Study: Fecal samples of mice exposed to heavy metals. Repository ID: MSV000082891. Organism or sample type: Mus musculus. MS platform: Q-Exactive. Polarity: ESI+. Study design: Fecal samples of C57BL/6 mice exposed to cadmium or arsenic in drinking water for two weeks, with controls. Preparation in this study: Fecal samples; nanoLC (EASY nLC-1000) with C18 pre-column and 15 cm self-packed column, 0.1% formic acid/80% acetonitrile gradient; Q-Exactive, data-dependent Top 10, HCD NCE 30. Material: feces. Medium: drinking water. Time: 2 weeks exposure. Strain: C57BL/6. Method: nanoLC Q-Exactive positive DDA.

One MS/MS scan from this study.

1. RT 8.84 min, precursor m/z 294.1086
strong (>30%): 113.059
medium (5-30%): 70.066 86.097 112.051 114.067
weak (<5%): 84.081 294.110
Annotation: Best ion formula, uncertain: C13H16N3O5+.
Annotated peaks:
- 70.066 = C4H8N+
- 84.081 = C5H10N+
- 86.097 = C5H12N+
- 112.051 = C4H6N3O+
- 114.067 = C4H8N3O+
- 294.110 = precursor
